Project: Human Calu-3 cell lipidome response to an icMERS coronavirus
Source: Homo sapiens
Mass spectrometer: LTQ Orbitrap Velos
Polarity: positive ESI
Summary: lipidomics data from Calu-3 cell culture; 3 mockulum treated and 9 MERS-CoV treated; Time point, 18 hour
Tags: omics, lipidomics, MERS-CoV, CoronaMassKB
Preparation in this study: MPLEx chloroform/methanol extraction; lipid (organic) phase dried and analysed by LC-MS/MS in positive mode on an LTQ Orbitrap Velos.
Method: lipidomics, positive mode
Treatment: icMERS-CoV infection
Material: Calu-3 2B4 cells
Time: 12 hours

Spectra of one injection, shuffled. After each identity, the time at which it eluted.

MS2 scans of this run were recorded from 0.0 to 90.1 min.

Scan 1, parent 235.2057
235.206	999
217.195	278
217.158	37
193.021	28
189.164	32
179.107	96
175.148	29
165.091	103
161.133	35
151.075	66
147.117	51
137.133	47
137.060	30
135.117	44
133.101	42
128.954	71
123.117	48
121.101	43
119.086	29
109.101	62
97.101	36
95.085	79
Ion formula C16H27O+; adduct and structure open. (p = 0.99). RT = 18.1 min.
Annotated peaks: 235.206 = C16H27O+ precursor | 217.195 = C16H25+ | 189.164 = C14H21+ | 175.148 = C13H19+ | 161.133 = C12H17+ | 147.117 = C11H15+ | 137.133 = C10H17+ | 135.117 = C10H15+ | 133.101 = C10H13+ | 123.117 = C9H15+ | 121.101 = C9H13+ | 119.086 = C9H11+ | 109.101 = C8H13+ | 97.101 = C7H13+ | 95.085 = C7H11+
Ranked candidates for C16H26O [M+H]+: 0.14 C=C1CCC2OC2(C)CCCC2C1CC2(C)C | 0.03 C=C1C(C)CC2OC2(C)CCC2C1CC2(C)C | 0.83 something else

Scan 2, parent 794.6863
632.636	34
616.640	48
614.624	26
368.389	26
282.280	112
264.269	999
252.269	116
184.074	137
C48H92NO7+; most likely C48H93NO8 as [M+H-H2O]+. No structure assigned. Class: Sphingolipids. (p = 0.97). RT = 63.5 min.
Annotated peaks: 616.640 = C42H82NO+ | 282.280 = C18H36NO+ | 264.269 = C18H34N+ | 252.269 = C17H34N+ | 184.074 = C9H12O4+•

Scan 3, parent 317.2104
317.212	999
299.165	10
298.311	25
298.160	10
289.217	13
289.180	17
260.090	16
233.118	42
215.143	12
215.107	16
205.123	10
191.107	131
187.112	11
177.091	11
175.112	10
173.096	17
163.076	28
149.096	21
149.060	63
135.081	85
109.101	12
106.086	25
Ion formula C20H29O3+; adduct and structure open. (p = 0.99). RT = 20.0 min.
Annotated peaks: 317.212 = C20H29O3+ precursor | 289.217 = C19H29O2+ | 289.180 = C18H25O3+ | 233.118 = C14H17O3+ | 215.143 = C15H19O+ | 215.107 = C14H15O2+ | 205.123 = C13H17O2+ | 191.107 = C12H15O2+ | 187.112 = C13H15O+ | 177.091 = C11H13O2+ | 175.112 = C12H15O+ | 173.096 = C12H13O+ | 163.076 = C10H11O2+ | 149.096 = C10H13O+ | 149.060 = C9H9O2+ | 135.081 = C9H11O+ | 109.101 = C8H13+

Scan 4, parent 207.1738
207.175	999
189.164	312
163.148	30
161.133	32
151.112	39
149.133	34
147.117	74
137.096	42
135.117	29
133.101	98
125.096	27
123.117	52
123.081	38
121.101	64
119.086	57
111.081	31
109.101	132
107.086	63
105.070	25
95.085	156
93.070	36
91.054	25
C14H23O+; most likely C14H22O as [M+H]+. No structure assigned. (p = 0.87). RT = 21.6 min.
Annotated peaks: 207.175 = C14H23O+ precursor | 189.164 = C14H21+ | 163.148 = C12H19+ | 161.133 = C12H17+ | 151.112 = C10H15O+ | 149.133 = C11H17+ | 147.117 = C11H15+ | 137.096 = C9H13O+ | 135.117 = C10H15+ | 133.101 = C10H13+ | 125.096 = C8H13O+ | 123.117 = C9H15+ | 123.081 = C8H11O+ | 121.101 = C9H13+ | 119.086 = C9H11+ | 111.081 = C7H11O+ | 109.101 = C8H13+ | 107.086 = C8H11+ | 105.070 = C8H9+ | 95.085 = C7H11+ | 93.070 = C7H9+ | 91.054 = C7H7+

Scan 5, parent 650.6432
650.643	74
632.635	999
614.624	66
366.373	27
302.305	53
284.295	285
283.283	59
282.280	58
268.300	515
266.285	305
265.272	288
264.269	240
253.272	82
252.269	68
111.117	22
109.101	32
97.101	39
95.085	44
Lipid Cer 42:1;O2 (C42H83NO3, [M+H]+); chains and positions are not fixed. (p = 0.91). RT = 64.7 min.
Annotated peaks: 650.643 = C42H84NO3+ precursor | 632.635 = C42H82NO2+ | 614.624 = C42H80NO+ | 302.305 = C18H40NO2+ | 284.295 = C18H38NO+ | 282.280 = C18H36NO+ | 268.300 = C18H38N+ | 266.285 = C18H36N+ | 264.269 = C18H34N+ | 252.269 = C17H34N+ | 95.085 = C7H11+

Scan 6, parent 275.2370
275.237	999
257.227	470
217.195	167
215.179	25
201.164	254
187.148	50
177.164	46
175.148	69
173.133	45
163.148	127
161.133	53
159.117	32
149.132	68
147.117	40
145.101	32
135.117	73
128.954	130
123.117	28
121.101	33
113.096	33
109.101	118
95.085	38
Ion formula C19H31O+; adduct and structure open. (p = 1.00). RT = 29.3 min.
Annotated peaks: 275.237 = C19H31O+ precursor | 257.227 = C19H29+ | 217.195 = C16H25+ | 215.179 = C16H23+ | 201.164 = C15H21+ | 187.148 = C14H19+ | 177.164 = C13H21+ | 175.148 = C13H19+ | 173.133 = C13H17+ | 163.148 = C12H19+ | 161.133 = C12H17+ | 159.117 = C12H15+ | 149.132 = C11H17+ | 147.117 = C11H15+ | 145.101 = C11H13+ | 135.117 = C10H15+ | 123.117 = C9H15+ | 121.101 = C9H13+ | 113.096 = C7H13O+ | 109.101 = C8H13+ | 95.085 = C7H11+

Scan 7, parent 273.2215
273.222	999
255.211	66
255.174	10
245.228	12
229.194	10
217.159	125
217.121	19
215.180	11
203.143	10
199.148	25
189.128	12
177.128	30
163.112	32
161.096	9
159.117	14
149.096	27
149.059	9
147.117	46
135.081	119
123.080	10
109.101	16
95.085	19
Ion formula C19H29O+; adduct and structure open. (p = 1.00). RT = 16.9 min.
Annotated peaks: 273.222 = C19H29O+ precursor | 255.211 = C19H27+ | 217.159 = C15H21O+ | 215.180 = C16H23+ | 203.143 = C14H19O+ | 199.148 = C15H19+ | 189.128 = C13H17O+ | 177.128 = C12H17O+ | 163.112 = C11H15O+ | 161.096 = C11H13O+ | 159.117 = C12H15+ | 149.096 = C10H13O+ | 147.117 = C11H15+ | 135.081 = C9H11O+ | 123.080 = C8H11O+ | 109.101 = C8H13+ | 95.085 = C7H11+

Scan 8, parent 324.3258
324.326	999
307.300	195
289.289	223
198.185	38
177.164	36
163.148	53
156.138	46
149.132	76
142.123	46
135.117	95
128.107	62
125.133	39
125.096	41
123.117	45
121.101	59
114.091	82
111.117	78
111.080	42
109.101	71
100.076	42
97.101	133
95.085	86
Ion formula C21H42NO+; adduct and structure open. Class: Fatty Acyls. (p = 1.00). RT = 33.5 min.
Annotated peaks: 324.326 = C21H42NO+ precursor | 307.300 = C21H39O+ | 289.289 = C21H37+ | 198.185 = C12H24NO+ | 177.164 = C13H21+ | 163.148 = C12H19+ | 156.138 = C9H18NO+ | 149.132 = C11H17+ | 142.123 = C8H16NO+ | 135.117 = C10H15+ | 128.107 = C7H14NO+ | 125.133 = C9H17+ | 125.096 = C8H13O+ | 123.117 = C9H15+ | 121.101 = C9H13+ | 114.091 = C6H12NO+ | 111.117 = C8H15+ | 111.080 = C7H11O+ | 109.101 = C8H13+ | 100.076 = C5H10NO+ | 97.101 = C7H13+ | 95.085 = C7H11+

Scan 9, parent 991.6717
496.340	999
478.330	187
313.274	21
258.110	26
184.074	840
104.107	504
Ion formula C48H101N2O14P2+; adduct and structure open. Class: Glycerophospholipids. (p = 0.99). RT = 18.8 min.
Annotated peaks: 184.074 = C5H15NO4P+ | 104.107 = C5H14NO+

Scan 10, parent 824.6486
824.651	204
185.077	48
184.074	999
Lipid: PC O-40:4 (C48H90NO7P, [M+H]+). Sum composition; the individual chains are not resolved. RT = 60.5 min.
Annotated peaks: 824.651 = C48H91NO7P+ precursor | 184.074 = C5H15NO4P+
